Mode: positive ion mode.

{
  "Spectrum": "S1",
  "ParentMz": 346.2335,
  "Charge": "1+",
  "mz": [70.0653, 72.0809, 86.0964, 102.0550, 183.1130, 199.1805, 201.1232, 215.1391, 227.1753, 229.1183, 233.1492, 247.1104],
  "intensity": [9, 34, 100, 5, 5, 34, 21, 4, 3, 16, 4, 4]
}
Likely formula C16H31N3O5 ([M+H]+, ion C16H32N3O5+). Estimated probability 0.96. Retention 2.7 min.
Fragment ions: 229.1183 C10H17N2O4+ (loss of C6H15NO); 201.1232 C9H17N2O3+ (loss of C7H15NO2); 199.1805 C11H23N2O+ (loss of C5H9NO4); 183.1130 C9H15N2O2+ (loss of C7H17NO3); 102.0550 C4H8NO2+; 86.0964 C5H12N+; 72.0809 C4H10N+; 70.0653 C4H8N+

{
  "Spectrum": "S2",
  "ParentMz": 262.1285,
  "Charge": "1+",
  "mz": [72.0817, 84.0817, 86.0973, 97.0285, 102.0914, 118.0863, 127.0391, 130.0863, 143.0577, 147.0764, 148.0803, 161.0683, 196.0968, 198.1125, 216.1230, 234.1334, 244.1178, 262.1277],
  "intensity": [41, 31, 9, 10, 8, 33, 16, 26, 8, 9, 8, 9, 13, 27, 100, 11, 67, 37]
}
Ion formula C11H20NO6+; adduct and structure open. Estimated probability 1.00. Retention 0.9 min.
Fragment ions: 262.1277 C11H20NO6+ (precursor); 244.1178 C11H18NO5+ (loss of H2O); 234.1334 C10H20NO5+ (loss of CO); 216.1230 C10H18NO4+ (loss of CH2O2); 198.1125 C10H16NO3+ (loss of CH2O2 + H2O); 196.0968 C10H14NO3+ (loss of CH6O3); 130.0863 C6H12NO2+ (loss of C5H8O4); 127.0391 C6H7O3+ (loss of C5H13NO3); 118.0863 C5H12NO2+ (loss of C6H8O4); 102.0914 C5H12NO+ (loss of C6H8O5); 97.0285 C5H5O2+ (loss of C6H15NO4); 86.0973 C5H12N+ (loss of C6H8O6); 84.0817 C5H10N+ (loss of C6H10O6); 72.0817 C4H10N+ (loss of C7H10O6)

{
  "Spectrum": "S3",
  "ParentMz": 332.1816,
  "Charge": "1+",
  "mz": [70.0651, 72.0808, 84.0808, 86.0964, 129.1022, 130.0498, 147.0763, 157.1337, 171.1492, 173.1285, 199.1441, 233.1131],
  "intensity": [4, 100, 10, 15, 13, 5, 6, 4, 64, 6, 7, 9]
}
Likely formula C14H25N3O6 ([M+H]+, ion C14H26N3O6+). Estimated probability 0.97. Retention 1.7 min.
Ranked candidates for C14H25N3O6 [M+H]+: Val-Val-Asp, CC(C)C(N)C(=O)NC(C(=O)NC(CC(=O)O)C(=O)O)C(C)C, p=0.16; something else, p=0.84
Fragment ions: 233.1131 C9H17N2O5+ (loss of C5H9NO); 199.1441 C10H19N2O2+ (loss of C4H7NO4); 173.1285 C8H17N2O2+ (loss of C6H9NO4); 171.1492 C9H19N2O+ (loss of C5H7NO5); 157.1337 C8H17N2O+ (loss of C6H9NO5); 147.0763 C5H11N2O3+ (loss of C9H15NO3); 130.0498 C5H8NO3+; 129.1022 C6H13N2O+; 86.0964 C5H12N+; 84.0808 C5H10N+; 72.0808 C4H10N+

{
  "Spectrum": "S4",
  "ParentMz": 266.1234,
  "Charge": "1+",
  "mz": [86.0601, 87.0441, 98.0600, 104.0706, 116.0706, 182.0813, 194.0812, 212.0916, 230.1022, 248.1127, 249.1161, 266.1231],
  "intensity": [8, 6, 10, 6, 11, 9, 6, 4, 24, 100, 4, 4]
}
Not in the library, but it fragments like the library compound (O=CC(NCC(O)CO)C(O)C(O)C(O)CO) offset by +12.0000 = +C. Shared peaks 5, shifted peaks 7. So [M+H]+ of C10H19NO7. The link is tentative. Retention 0.6 min.
Fragment ions: 266.1231 C10H20NO7+ (precursor); 248.1127 C10H18NO6+ (loss of H2O); 230.1022 C10H16NO5+ (loss of 2 H2O); 212.0916 C10H14NO4+ (loss of 3 H2O); 194.0812 C10H12NO3+ (loss of H8O4); 182.0813 C9H12NO3+ (loss of CH8O4); 116.0706 C5H10NO2+ (loss of C5H10O5); 104.0706 C4H10NO2+ (loss of C6H10O5); 98.0600 C5H8NO+ (loss of C5H12O6); 86.0601 C4H8NO+ (loss of C6H12O6)

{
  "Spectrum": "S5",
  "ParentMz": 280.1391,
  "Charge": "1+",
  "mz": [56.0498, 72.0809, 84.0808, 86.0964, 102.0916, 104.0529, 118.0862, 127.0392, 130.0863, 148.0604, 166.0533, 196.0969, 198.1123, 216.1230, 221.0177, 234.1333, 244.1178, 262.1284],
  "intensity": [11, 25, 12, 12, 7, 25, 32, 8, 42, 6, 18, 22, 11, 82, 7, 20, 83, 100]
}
Likely formula C11H21NO7 ([M+H]+, ion C11H22NO7+). Likely class: Carboxylic acids and derivatives. Estimated probability 0.97. Retention 0.8 min.
Ranked candidates for C11H21NO7 [M+H]+: N-(1-Deoxy-1-fructosyl)valine, CC(C)C(NCC1(O)OC(CO)C(O)C1O)C(=O)O, p=0.15; CC(C)C(NCC(=O)C(O)C(O)C(O)CO)C(=O)O, p=0.08; N-(1-deoxy-fructopyranos-1-yl)-valine betaine, CC(C)C(NCC1(O)OCC(O)C(O)C1O)C(=O)O, p=0.07; something else, p=0.70
Fragment ions: 262.1284 C11H20NO6+ (loss of H2O); 244.1178 C11H18NO5+ (loss of 2 H2O); 234.1333 C10H20NO5+ (loss of CH2O2); 216.1230 C10H18NO4+ (loss of CH2O2 + H2O); 198.1123 C10H16NO3+ (loss of CH6O4); 196.0969 C10H14NO3+ (loss of CH8O4); 148.0604 C5H10NO4+ (loss of C6H12O3); 130.0863 C6H12NO2+ (loss of C5H10O5); 127.0392 C6H7O3+ (loss of C5H15NO4); 118.0862 C5H12NO2+ (loss of C6H10O5); 102.0916 C5H12NO+ (loss of C6H10O6); 86.0964 C5H12N+ (loss of C6H10O7); 84.0808 C5H10N+ (loss of C6H12O7); 72.0809 C4H10N+; 56.0498 C3H6N+

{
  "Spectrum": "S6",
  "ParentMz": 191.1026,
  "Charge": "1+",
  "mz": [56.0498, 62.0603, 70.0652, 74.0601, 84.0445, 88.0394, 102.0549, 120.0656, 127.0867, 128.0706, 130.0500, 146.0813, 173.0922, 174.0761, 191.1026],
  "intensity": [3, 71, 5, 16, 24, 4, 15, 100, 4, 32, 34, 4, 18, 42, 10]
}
Likely formula C7H14N2O4 ([M+H]+, ion C7H15N2O4+). Estimated probability 0.92. Retention 0.7 min.
Fragment ions: 191.1026 C7H15N2O4+ (precursor); 174.0761 C7H12NO4+ (loss of NH3); 173.0922 C7H13N2O3+ (loss of H2O); 146.0813 C6H12NO3+ (loss of CH3NO); 130.0500 C5H8NO3+ (loss of C2H7NO); 128.0706 C6H10NO2+ (loss of CH5NO2); 127.0867 C6H11N2O+ (loss of CH2O2 + H2O); 120.0656 C4H10NO3+ (loss of C3H5NO); 102.0549 C4H8NO2+ (loss of C3H7NO2); 88.0394 C3H6NO2+ (loss of C4H9NO2); 84.0445 C4H6NO+ (loss of C3H9NO3); 74.0601 C3H8NO+ (loss of C4H7NO3); 70.0652 C4H8N+ (loss of C3H7NO4); 62.0603 C2H8NO+ (loss of C5H7NO3)

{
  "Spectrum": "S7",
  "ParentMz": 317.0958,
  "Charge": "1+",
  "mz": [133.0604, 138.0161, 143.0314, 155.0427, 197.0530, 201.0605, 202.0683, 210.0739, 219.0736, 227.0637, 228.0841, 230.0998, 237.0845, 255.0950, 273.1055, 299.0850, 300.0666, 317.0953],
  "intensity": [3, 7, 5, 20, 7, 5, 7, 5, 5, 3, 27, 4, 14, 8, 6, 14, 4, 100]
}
Likely formula C10H18N2O8 ([M+Na]+, ion C10H18N2NaO8+). Likely class: Carboxylic acids and derivatives. Estimated probability 0.96. Retention 0.6 min.
Ranked candidates for C10H18N2O8 [M+Na]+: NC(=O)CC(NC(C=O)C(O)C(O)C(O)CO)C(=O)O (in silico), p=0.08; NC(=O)CC(NC1OC(CO)C(O)C(O)C1O)C(=O)O, p=0.07; NC(=O)CC(NCC1(O)OCC(O)C(O)C1O)C(=O)O, p=0.05; NC(=O)CC(NC1C(O)OC(CO)C(O)C1O)C(=O)O (in silico), p=0.04; something else, p=0.76
Fragment ions: 317.0953 C10H18N2NaO8+ (precursor); 299.0850 C10H16N2NaO7+ (loss of H2O); 273.1055 C9H18N2NaO6+ (loss of CO2); 255.0950 C9H16N2NaO5+ (loss of CH2O3); 237.0845 C9H14N2NaO4+ (loss of CH4O4); 230.0998 C8H17NNaO5+ (loss of C2HNO3); 228.0841 C8H15NNaO5+ (loss of C2H3NO3); 227.0637 C7H12N2NaO5+ (loss of C3H6O3); 210.0739 C8H13NNaO4+ (loss of C2H5NO4); 202.0683 C6H13NNaO5+ (loss of C4H5NO3); 201.0605 C5H13O8+ (loss of C5H5N2Na); 197.0530 C6H10N2NaO4+ (loss of C4H8O4); 155.0427 C4H8N2NaO3+ (loss of C6H10O5); 143.0314 C4H8NaO4+ (loss of C6H10N2O4); 138.0161 C4H5NNaO3+ (loss of C6H13NO5); 133.0604 C4H9N2O3+ (loss of C6H9NaO5)

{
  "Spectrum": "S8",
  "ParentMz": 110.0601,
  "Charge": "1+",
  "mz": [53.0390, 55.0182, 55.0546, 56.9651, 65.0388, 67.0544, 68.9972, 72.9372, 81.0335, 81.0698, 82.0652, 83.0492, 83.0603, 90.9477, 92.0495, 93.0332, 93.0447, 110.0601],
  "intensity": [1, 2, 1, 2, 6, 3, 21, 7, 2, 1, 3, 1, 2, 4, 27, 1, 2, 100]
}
Likely formula C6H7NO ([M+H]+, ion C6H8NO+). Estimated probability 0.99. Retention 1.2 min.
Fragment ions: 110.0601 C6H8NO+ (precursor); 93.0332 C6H5O+ (loss of NH3); 92.0495 C6H6N+ (loss of H2O); 82.0652 C5H8N+ (loss of CO); 81.0335 C5H5O+ (loss of CH3N); 67.0544 C5H7+ (loss of HNCO); 65.0388 C5H5+ (loss of CH3NO); 55.0546 C4H7+ (loss of C2HNO); 55.0182 C3H3O+ (loss of C3H5N); 53.0390 C4H5+ (loss of C2H3NO)

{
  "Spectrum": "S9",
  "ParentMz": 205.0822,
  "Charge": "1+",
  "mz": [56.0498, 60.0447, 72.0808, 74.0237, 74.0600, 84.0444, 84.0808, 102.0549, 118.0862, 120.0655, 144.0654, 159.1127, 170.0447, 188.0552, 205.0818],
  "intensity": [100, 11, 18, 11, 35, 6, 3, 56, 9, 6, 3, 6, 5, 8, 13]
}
Likely formula C7H12N2O5 ([M+H]+, ion C7H13N2O5+). Estimated probability 0.77. Retention 0.7 min.
Fragment ions: 205.0818 C7H13N2O5+ (precursor); 188.0552 C7H10NO5+ (loss of NH3); 170.0447 C7H8NO4+ (loss of H2O + NH3); 120.0655 C4H10NO3+ (loss of C3H3NO2); 118.0862 C5H12NO2+ (loss of C2HNO3); 102.0549 C4H8NO2+ (loss of C3H5NO3); 84.0444 C4H6NO+ (loss of C3H7NO4); 74.0600 C3H8NO+ (loss of C4H5NO4); 74.0237 C2H4NO2+ (loss of C5H9NO3); 72.0808 C4H10N+ (loss of C3H3NO5); 60.0447 C2H6NO+ (loss of C5H7NO4); 56.0498 C3H6N+ (loss of C4H7NO5)

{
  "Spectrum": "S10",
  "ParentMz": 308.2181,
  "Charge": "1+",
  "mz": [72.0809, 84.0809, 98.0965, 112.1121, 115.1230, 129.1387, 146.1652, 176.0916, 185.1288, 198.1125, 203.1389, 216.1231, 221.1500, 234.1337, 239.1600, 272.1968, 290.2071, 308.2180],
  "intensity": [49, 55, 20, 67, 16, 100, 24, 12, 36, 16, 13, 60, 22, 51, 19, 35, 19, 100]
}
Likely formula C13H29N3O5 ([M+H]+, ion C13H30N3O5+). Estimated probability 0.95. Retention 0.6 min.
Fragment ions: 308.2180 C13H30N3O5+ (precursor); 290.2071 C13H28N3O4+ (loss of H2O); 272.1968 C13H26N3O3+ (loss of 2 H2O); 239.1600 C9H23N2O5+ (loss of C4H7N); 234.1337 C10H20NO5+ (loss of C3H10N2); 221.1500 C9H21N2O4+ (loss of C4H9NO); 216.1231 C10H18NO4+ (loss of C3H12N2O); 203.1389 C9H19N2O3+ (loss of C4H11NO2); 198.1125 C10H16NO3+ (loss of C3H14N2O2); 176.0916 C7H14NO4+ (loss of C6H16N2O); 146.1652 C7H20N3+ (loss of C6H10O5); 129.1387 C7H17N2+ (loss of C6H13NO5); 115.1230 C6H15N2+ (loss of C7H15NO5); 112.1121 C7H14N+ (loss of C6H16N2O5); 98.0965 C6H12N+; 84.0809 C5H10N+; 72.0809 C4H10N+

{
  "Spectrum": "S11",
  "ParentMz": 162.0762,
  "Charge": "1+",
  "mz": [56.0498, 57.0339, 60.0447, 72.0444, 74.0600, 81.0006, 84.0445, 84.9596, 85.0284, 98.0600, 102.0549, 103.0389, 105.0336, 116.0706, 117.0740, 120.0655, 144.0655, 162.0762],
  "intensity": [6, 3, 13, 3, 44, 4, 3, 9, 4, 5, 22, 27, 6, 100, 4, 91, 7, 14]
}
Ion formula C6H12NO4+; adduct and structure open. Possibly formed in the source. Estimated probability 1.00. Retention 0.8 min.
Fragment ions: 162.0762 C6H12NO4+ (precursor); 144.0655 C6H10NO3+ (loss of H2O); 120.0655 C4H10NO3+ (loss of C2H2O); 116.0706 C5H10NO2+ (loss of CH2O2); 103.0389 C4H7O3+ (loss of C2H5NO); 102.0549 C4H8NO2+ (loss of C2H4O2); 98.0600 C5H8NO+ (loss of CH2O2 + H2O); 74.0600 C3H8NO+ (loss of C3H4O3); 60.0447 C2H6NO+ (loss of C4H6O3); 56.0498 C3H6N+ (loss of C3H6O4)

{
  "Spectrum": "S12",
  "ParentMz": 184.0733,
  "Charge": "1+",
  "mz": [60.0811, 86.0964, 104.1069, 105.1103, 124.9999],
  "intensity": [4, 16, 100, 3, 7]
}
Ion formula C5H15NO4P+; adduct and structure open. Estimated probability 0.99. Retention 0.6 min.
Fragment ions: 124.9999 C2H6O4P+ (loss of C3H9N); 104.1069 C5H14NO+ (loss of HPO3); 86.0964 C5H12N+ (loss of H3PO4)

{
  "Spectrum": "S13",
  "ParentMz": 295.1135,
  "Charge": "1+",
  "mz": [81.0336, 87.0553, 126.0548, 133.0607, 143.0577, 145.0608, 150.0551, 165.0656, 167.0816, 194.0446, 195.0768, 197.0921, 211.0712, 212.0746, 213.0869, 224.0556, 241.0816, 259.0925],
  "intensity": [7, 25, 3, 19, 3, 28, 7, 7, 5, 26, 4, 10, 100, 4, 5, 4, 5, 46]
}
Likely formula C10H18N2O8 ([M+H]+, ion C10H19N2O8+). Likely class: Carboxylic acids and derivatives. Estimated probability 0.98. Retention 0.6 min.
Ranked candidates for C10H18N2O8 [M+H]+: Fructose-asparagine, NC(=O)CC(NCC(=O)C(O)C(O)C(O)CO)C(=O)O, p=0.31; NC(=O)CC(NCC1(O)OCC(O)C(O)C1O)C(=O)O, p=0.04; NC(=O)CC(NC(C=O)C(O)C(O)C(O)CO)C(=O)O (in silico), p=0.04; something else, p=0.61
Fragment ions: 259.0925 C10H15N2O6+ (loss of 2 H2O); 241.0816 C10H13N2O5+ (loss of 3 H2O); 213.0869 C9H13N2O4+ (loss of CH6O4); 211.0712 C9H11N2O4+ (loss of CH8O4); 197.0921 C9H13N2O3+ (loss of CH6O5); 194.0446 C9H8NO4+ (loss of CH11NO4); 167.0816 C8H11N2O2+ (loss of C2H8O6); 165.0656 C8H9N2O2+ (loss of C2H10O6); 150.0551 C8H8NO2+ (loss of C2H11NO6); 145.0608 C5H9N2O3+ (loss of C5H10O5); 133.0607 C4H9N2O3+ (loss of C6H10O5); 87.0553 C3H7N2O+; 81.0336 C5H5O+

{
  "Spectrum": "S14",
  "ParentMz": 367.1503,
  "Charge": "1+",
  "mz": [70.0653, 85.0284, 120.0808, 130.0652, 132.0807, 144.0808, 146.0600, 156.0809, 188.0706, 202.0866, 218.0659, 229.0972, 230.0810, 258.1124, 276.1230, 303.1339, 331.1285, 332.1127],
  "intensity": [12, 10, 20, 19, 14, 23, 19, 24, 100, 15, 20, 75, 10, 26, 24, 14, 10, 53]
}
Formula C17H22N2O7, ion [M+H]+. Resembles 1-beta-D-Glucopyranosyl-L-tryptophan (NC(Cc1cn(C2OC(CO)C(O)C(O)C2O)c2ccccc12)C(=O)O) but not peak for peak; possibly an isomer. Belongs to Nucleosides, nucleotides, and analogues > Nucleoside and nucleotide analogues. Retention 2.5 min.
Fragment ions: 332.1127 C17H18NO6+ (loss of H2O + NH3); 303.1339 C16H19N2O4+ (loss of CH2O2 + H2O); 276.1230 C15H18NO4+ (loss of C2H5NO3); 258.1124 C15H16NO3+ (loss of C2H7NO4); 230.0810 C13H12NO3+ (loss of C4H11NO4); 229.0972 C13H13N2O2+ (loss of C4H10O5); 218.0659 C8H12NO6+ (loss of C9H11NO); 202.0866 C12H12NO2+ (loss of C5H11NO5); 188.0706 C11H10NO2+ (loss of C6H13NO5); 156.0809 C11H10N+; 146.0600 C9H8NO+; 144.0808 C10H10N+; 132.0807 C9H10N+; 130.0652 C9H8N+; 85.0284 C4H5O2+

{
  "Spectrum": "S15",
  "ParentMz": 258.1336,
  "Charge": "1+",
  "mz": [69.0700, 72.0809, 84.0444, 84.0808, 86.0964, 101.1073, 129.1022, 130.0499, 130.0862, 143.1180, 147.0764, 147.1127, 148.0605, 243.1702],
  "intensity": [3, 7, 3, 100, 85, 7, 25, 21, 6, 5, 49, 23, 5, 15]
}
Ion formula C12H20NO5+; adduct and structure open. Another ion of the same compound would help confirm this. Estimated probability 0.97. Retention 1.5 min.
Fragment ions: 148.0605 C5H10NO4+ (loss of C7H10O); 130.0862 C6H12NO2+ (loss of C6H8O3); 130.0499 C5H8NO3+ (loss of C7H12O2); 86.0964 C5H12N+ (loss of C7H8O5); 84.0808 C5H10N+ (loss of C7H10O5); 72.0809 C4H10N+ (loss of C8H10O5)

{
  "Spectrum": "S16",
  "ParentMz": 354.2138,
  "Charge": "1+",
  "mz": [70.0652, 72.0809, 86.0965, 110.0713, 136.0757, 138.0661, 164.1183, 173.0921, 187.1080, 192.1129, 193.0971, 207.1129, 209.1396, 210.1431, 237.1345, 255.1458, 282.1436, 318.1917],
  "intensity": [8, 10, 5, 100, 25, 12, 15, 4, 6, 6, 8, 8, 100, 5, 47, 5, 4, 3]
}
Likely formula C16H27N5O4 ([M+H]+, ion C16H28N5O4+). Likely class: Polypeptides. Estimated probability 0.99. Retention 2.0 min.
Ranked candidates for C16H27N5O4 [M+H]+: CC(C)C(NC(=O)C(NC(=O)C(N)Cc1cnc[nH]1)C(C)C)C(=O)O, p=0.30; something else, p=0.70
Fragment ions: 255.1458 C11H19N4O3+ (loss of C5H9NO); 237.1345 C11H17N4O2+ (loss of C5H11NO2); 209.1396 C10H17N4O+ (loss of C6H11NO3); 207.1129 C11H15N2O2+ (loss of C5H13N3O2); 193.0971 C10H13N2O2+ (loss of C6H15N3O2); 192.1129 C10H14N3O+ (loss of C6H14N2O3); 187.1080 C8H15N2O3+ (loss of C8H13N3O); 164.1183 C9H14N3+ (loss of C7H14N2O4); 138.0661 C6H8N3O+; 136.0757 C8H10NO+; 110.0713 C5H8N3+; 86.0965 C5H12N+; 72.0809 C4H10N+; 70.0652 C4H8N+

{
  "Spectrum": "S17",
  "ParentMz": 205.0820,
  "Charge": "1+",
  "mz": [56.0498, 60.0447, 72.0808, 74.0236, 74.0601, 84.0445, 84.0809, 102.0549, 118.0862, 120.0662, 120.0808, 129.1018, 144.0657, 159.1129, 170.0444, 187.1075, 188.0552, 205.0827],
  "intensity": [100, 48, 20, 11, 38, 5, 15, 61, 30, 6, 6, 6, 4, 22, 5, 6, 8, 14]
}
Likely formula C7H12N2O5 ([M+H]+, ion C7H13N2O5+). Likely class: Carboxylic acids and derivatives. Estimated probability 0.76. Retention 1.4 min.
Fragment ions: 205.0827 C7H13N2O5+ (precursor); 188.0552 C7H10NO5+ (loss of NH3); 170.0444 C7H8NO4+ (loss of H2O + NH3); 120.0662 C4H10NO3+ (loss of C3H3NO2); 118.0862 C5H12NO2+ (loss of C2HNO3); 102.0549 C4H8NO2+ (loss of C3H5NO3); 84.0809 C5H10N+ (loss of C2H3NO5); 84.0445 C4H6NO+ (loss of C3H7NO4); 74.0601 C3H8NO+ (loss of C4H5NO4); 74.0236 C2H4NO2+ (loss of C5H9NO3); 72.0808 C4H10N+ (loss of C3H3NO5); 60.0447 C2H6NO+ (loss of C5H7NO4); 56.0498 C3H6N+ (loss of C4H7NO5)

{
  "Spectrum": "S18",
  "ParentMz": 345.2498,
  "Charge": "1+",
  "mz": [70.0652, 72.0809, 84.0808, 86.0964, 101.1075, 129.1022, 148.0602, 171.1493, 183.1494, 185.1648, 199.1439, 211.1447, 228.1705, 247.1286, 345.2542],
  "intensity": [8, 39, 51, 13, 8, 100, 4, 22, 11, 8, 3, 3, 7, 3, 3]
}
Likely formula C16H32N4O4 ([M+H]+, ion C16H33N4O4+). Likely class: Polypeptides. Estimated probability 0.98. Retention 2.0 min.
Ranked candidates for C16H32N4O4 [M+H]+: Lys-Val-Val, CC(C)C(NC(=O)C(NC(=O)C(N)CCCCN)C(C)C)C(=O)O, p=0.44; something else, p=0.56
Fragment ions: 228.1705 C11H22N3O2+ (loss of C5H11NO2); 185.1648 C10H21N2O+ (loss of C6H12N2O3); 183.1494 C10H19N2O+ (loss of C6H14N2O3); 171.1493 C9H19N2O+ (loss of C7H14N2O3); 148.0602 C5H10NO4+ (loss of C11H23N3); 129.1022 C6H13N2O+; 101.1075 C5H13N2+; 86.0964 C5H12N+; 84.0808 C5H10N+; 72.0809 C4H10N+; 70.0652 C4H8N+

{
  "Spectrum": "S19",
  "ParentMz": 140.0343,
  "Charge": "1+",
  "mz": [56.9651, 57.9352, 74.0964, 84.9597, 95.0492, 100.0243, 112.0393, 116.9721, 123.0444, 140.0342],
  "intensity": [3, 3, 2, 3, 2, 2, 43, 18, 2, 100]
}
Likely formula C6H5NO3 ([M+H]+, ion C6H6NO3+). Estimated probability 0.94. Retention 1.0 min.
Ranked candidates for C6H5NO3 [M+H]+: 3-hydroxypicolinic acid, O=C(O)c1ncccc1O, p=0.23; (1-oxidopyridin-1-ium-2-yl) formate, O=COc1cccc[n+]1[O-], p=0.03; something else, p=0.74
Fragment ions: 140.0342 C6H6NO3+ (precursor); 112.0393 C5H6NO2+ (loss of CO)

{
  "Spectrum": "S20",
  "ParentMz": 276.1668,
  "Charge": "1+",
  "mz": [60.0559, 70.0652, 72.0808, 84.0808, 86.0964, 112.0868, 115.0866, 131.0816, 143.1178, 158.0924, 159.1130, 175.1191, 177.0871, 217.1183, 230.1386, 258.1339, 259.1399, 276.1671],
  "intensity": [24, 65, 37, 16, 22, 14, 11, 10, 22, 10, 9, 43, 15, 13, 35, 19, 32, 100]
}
Likely formula C10H21N5O4 ([M+H]+, ion C10H22N5O4+). Likely class: Carboxylic acids and derivatives. Estimated probability 0.97. Retention 1.9 min.
Ranked candidates for C10H21N5O4 [M+H]+: Arginylthreonine, CC(O)C(NC(=O)C(N)CCCNC(=N)N)C(=O)O, p=0.48; CC(O)C(N)C(=O)NC(CCCN=C(N)N)C(=O)O, p=0.07; something else, p=0.45
Fragment ions: 276.1671 C10H22N5O4+ (precursor); 259.1399 C10H19N4O4+ (loss of NH3); 217.1183 C9H17N2O4+ (loss of CH5N3); 177.0871 C6H13N2O4+ (loss of C4H9N3); 175.1191 C6H15N4O2+ (loss of C4H7NO2); 159.1130 C7H15N2O2+ (loss of C3H7N3O2); 158.0924 C6H12N3O2+ (loss of C4H10N2O2); 143.1178 C7H15N2O+ (loss of C3H7N3O3); 131.0816 C5H11N2O2+ (loss of C5H11N3O2); 115.0866 C5H11N2O+ (loss of C5H11N3O3); 112.0868 C5H10N3+ (loss of C5H12N2O4); 86.0964 C5H12N+ (loss of C5H10N4O4); 84.0808 C5H10N+ (loss of C5H12N4O4); 72.0808 C4H10N+; 70.0652 C4H8N+

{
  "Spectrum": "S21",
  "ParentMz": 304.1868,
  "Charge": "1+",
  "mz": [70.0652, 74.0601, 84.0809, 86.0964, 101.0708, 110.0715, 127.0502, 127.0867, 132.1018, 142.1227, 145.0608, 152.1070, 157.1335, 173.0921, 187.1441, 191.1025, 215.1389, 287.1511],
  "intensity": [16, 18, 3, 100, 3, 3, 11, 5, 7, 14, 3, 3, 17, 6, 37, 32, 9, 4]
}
Likely formula C13H25N3O5 ([M+H]+, ion C13H26N3O5+). Likely class: Polypeptides. Estimated probability 0.99. Retention 2.3 min.
Ranked candidates for C13H25N3O5 [M+H]+: Ile-Thr-Ala, CCC(C)C(N)C(=O)NC(C(=O)NC(C)C(=O)O)C(C)O, p=0.45; Leu-Thr-Ala, CC(C)CC(N)C(=O)NC(C(=O)NC(C)C(=O)O)C(C)O, p=0.06; something else, p=0.49
Fragment ions: 215.1389 C10H19N2O3+ (loss of C3H7NO2); 191.1025 C7H15N2O4+ (loss of C6H11NO); 187.1441 C9H19N2O2+ (loss of C4H7NO3); 173.0921 C7H13N2O3+ (loss of C6H13NO2); 157.1335 C8H17N2O+ (loss of C5H9NO4); 142.1227 C8H16NO+ (loss of C5H10N2O4); 132.1018 C6H14NO2+ (loss of C7H12N2O3); 127.0867 C6H11N2O+ (loss of C7H15NO4); 127.0502 C5H7N2O2+ (loss of C8H19NO3); 86.0964 C5H12N+; 74.0601 C3H8NO+; 70.0652 C4H8N+

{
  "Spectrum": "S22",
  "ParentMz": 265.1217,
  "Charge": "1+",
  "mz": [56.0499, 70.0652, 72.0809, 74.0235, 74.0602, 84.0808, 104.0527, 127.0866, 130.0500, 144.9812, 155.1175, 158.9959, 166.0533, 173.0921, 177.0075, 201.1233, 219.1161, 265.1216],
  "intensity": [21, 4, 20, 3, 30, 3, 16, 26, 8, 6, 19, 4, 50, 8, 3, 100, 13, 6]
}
Likely formula C10H20N2O4S ([M+H]+, ion C10H21N2O4S+). Likely class: Carboxylic acids and derivatives. Estimated probability 0.92. Retention 1.2 min.
Ranked candidates for C10H20N2O4S [M+H]+: CC(C)C(NC(=O)C(N)CCS(C)=O)C(=O)O (in silico), p=0.08; CC(C)C(N)C(=O)NC(CC[S+](C)[O-])C(=O)O, p=0.03; something else, p=0.89
Fragment ions: 265.1216 C10H21N2O4S+ (precursor); 219.1161 C9H19N2O2S+ (loss of CH2O2); 201.1233 C9H17N2O3+ (loss of CH4OS); 173.0921 C7H13N2O3+ (loss of C3H8OS); 166.0533 C5H12NO3S+ (loss of C5H9NO); 155.1175 C8H15N2O+ (loss of C2H6O3S); 130.0500 C5H8NO3+ (loss of C5H13NOS); 127.0866 C6H11N2O+ (loss of C4H10O3S); 104.0527 C4H10NS+ (loss of C6H11NO4); 74.0602 C3H8NO+ (loss of C7H13NO3S); 72.0809 C4H10N+ (loss of C6H11NO4S); 70.0652 C4H8N+ (loss of C6H13NO4S); 56.0499 C3H6N+

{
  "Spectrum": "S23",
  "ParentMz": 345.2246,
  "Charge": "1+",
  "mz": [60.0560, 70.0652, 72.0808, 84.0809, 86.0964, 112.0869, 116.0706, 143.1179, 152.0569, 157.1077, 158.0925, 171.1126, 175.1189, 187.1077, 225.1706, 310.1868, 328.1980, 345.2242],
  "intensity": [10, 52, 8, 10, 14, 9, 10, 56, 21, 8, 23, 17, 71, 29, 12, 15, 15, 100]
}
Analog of isoleucylarginine (CCC(C)C(N)C(=O)NC(CCCN=C(N)N)C(=O)O); mass difference +57.0215, +C2H3NO. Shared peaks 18, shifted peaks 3. That gives C14H28N6O4 ([M+H]+). The link is tentative. Retention 1.7 min.
Fragment ions: 345.2242 C14H29N6O4+ (precursor); 310.1868 C14H24N5O3+ (loss of H2O + NH3); 225.1706 C11H21N4O+ (loss of C3H8N2O3); 187.1077 C8H15N2O3+ (loss of C6H14N4O); 175.1189 C6H15N4O2+ (loss of C8H14N2O2); 158.0925 C6H12N3O2+ (loss of C8H17N3O2); 157.1077 C6H13N4O+ (loss of C8H16N2O3); 143.1179 C7H15N2O+; 116.0706 C5H10NO2+; 112.0869 C5H10N3+; 86.0964 C5H12N+; 84.0809 C5H10N+; 72.0808 C4H10N+; 70.0652 C4H8N+

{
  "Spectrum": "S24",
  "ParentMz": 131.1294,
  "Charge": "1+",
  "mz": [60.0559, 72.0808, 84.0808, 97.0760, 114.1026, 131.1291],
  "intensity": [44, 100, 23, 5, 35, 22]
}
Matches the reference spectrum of Agmatine. Formula C5H14N4, ion [M+H]+, structure N=C(N)NCCCCN. Class: Organic nitrogen compounds / Organonitrogen compounds. Retention 0.6 min.
Fragment ions: 131.1291 C5H15N4+ (precursor); 114.1026 C5H12N3+ (loss of NH3); 72.0808 C4H10N+ from *CCCCN

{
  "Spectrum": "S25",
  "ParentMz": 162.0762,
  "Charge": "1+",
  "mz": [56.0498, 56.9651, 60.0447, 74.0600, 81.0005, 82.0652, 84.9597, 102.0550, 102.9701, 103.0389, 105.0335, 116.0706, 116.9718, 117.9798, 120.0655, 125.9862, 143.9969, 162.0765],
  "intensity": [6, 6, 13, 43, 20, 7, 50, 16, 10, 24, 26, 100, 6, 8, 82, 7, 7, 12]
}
Likely formula C6H11NO4 ([M+H]+, ion C6H12NO4+). Estimated probability 0.93. Retention 1.3 min.
Ranked candidates for C6H11NO4 [M+H]+: N-acetyl-threonine, CC(=O)NC(C(=O)O)C(C)O, p=0.34; 3-acetamido-2-hydroxybutanoic acid, CC(=O)NC(C)C(O)C(=O)O, p=0.04; something else, p=0.62
Fragment ions: 162.0765 C6H12NO4+ (precursor); 120.0655 C4H10NO3+ (loss of C2H2O); 116.0706 C5H10NO2+ (loss of CH2O2); 103.0389 C4H7O3+ (loss of C2H5NO); 102.0550 C4H8NO2+ (loss of C2H4O2); 82.0652 C5H8N+ (loss of CH4O4); 74.0600 C3H8NO+ (loss of C3H4O3); 60.0447 C2H6NO+ (loss of C4H6O3); 56.0498 C3H6N+ (loss of C3H6O4)

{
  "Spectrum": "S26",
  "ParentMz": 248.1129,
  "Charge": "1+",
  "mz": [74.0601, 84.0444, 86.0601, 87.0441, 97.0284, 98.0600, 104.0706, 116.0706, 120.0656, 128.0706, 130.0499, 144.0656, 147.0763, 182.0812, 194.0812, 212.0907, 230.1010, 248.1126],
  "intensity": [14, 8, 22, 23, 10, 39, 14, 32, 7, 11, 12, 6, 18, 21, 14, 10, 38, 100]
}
Ion formula C10H18NO6+; adduct and structure open. Likely class: Carboxylic acids and derivatives. Estimated probability 1.00. Retention 0.6 min.
Fragment ions: 248.1126 C10H18NO6+ (precursor); 194.0812 C10H12NO3+ (loss of 3 H2O); 182.0812 C9H12NO3+ (loss of CH6O3); 144.0656 C6H10NO3+ (loss of C4H8O3); 130.0499 C5H8NO3+ (loss of C5H10O3); 128.0706 C6H10NO2+ (loss of C4H8O4); 120.0656 C4H10NO3+ (loss of C6H8O3); 116.0706 C5H10NO2+ (loss of C5H8O4); 104.0706 C4H10NO2+ (loss of C6H8O4); 98.0600 C5H8NO+ (loss of C5H10O5); 97.0284 C5H5O2+ (loss of C5H13NO4); 87.0441 C4H7O2+ (loss of C6H11NO4); 86.0601 C4H8NO+ (loss of C6H10O5); 84.0444 C4H6NO+ (loss of C6H12O5); 74.0601 C3H8NO+ (loss of C7H10O5)

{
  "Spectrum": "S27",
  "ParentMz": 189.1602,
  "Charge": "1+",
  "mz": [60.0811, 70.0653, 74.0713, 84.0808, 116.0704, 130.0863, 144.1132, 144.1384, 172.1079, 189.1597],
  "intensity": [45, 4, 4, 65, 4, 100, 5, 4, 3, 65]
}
[M+H]+ of Nepsilon,nepsilon,nepsilon-trimethyllysine (C9H20N2O2); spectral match. C[N+](C)(C)CCCCC(N)C(=O)[O-]. Retention 0.6 min.
Fragment ions: 189.1597 C9H21N2O2+ (precursor); 144.1384 C8H18NO+ (loss of CH3NO); 130.0863 C6H12NO2+ (loss of C3H9N); 84.0808 C5H10N+ (loss of C4H11NO2); 60.0811 C3H10N+ protonated trimethylamine

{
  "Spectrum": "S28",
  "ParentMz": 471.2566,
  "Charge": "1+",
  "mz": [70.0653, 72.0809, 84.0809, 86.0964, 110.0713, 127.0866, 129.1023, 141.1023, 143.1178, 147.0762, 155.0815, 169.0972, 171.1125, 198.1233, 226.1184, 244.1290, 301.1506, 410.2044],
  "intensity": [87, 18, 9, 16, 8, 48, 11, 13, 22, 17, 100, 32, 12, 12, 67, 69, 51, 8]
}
Likely formula C20H34N6O7 ([M+H]+, ion C20H35N6O7+). Likely class: Polypeptides. Estimated probability 0.97. Retention 2.4 min.
Fragment ions: 301.1506 C12H21N4O5+ (loss of C8H14N2O2); 244.1290 C10H18N3O4+; 226.1184 C10H16N3O3+; 198.1233 C9H16N3O2+; 171.1125 C8H15N2O2+; 169.0972 C8H13N2O2+; 155.0815 C7H11N2O2+; 147.0762 C5H11N2O3+; 143.1178 C7H15N2O+; 141.1023 C7H13N2O+; 129.1023 C6H13N2O+; 127.0866 C6H11N2O+; 110.0713 C5H8N3+; 86.0964 C5H12N+; 84.0809 C5H10N+; 72.0809 C4H10N+; 70.0653 C4H8N+

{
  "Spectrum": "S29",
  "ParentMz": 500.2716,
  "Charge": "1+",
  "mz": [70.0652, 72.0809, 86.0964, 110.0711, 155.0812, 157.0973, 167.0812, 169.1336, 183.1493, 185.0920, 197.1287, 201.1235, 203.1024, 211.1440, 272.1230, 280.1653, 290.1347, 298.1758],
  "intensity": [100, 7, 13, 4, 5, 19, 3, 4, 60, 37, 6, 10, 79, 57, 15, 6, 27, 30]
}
Likely formula C22H37N5O8 ([M+H]+, ion C22H38N5O8+). Likely class: Polypeptides. Estimated probability 1.00. Retention 2.5 min.
Fragment ions: 298.1758 C14H24N3O4+; 290.1347 C11H20N3O6+; 280.1653 C14H22N3O3+; 211.1440 C11H19N2O2+; 203.1024 C8H15N2O4+; 201.1235 C9H17N2O3+; 197.1287 C10H17N2O2+; 185.0920 C8H13N2O3+; 183.1493 C10H19N2O+; 169.1336 C9H17N2O+; 157.0973 C7H13N2O2+; 155.0812 C7H11N2O2+; 86.0964 C5H12N+; 72.0809 C4H10N+; 70.0652 C4H8N+

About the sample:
Organism listed for the study: Mammalia
Mass spectrometer: Q Exactive
Material: in vitro digested food
Method: LC-MS/MS, Q Exactive, DDA
Extract: 50% methanol
Data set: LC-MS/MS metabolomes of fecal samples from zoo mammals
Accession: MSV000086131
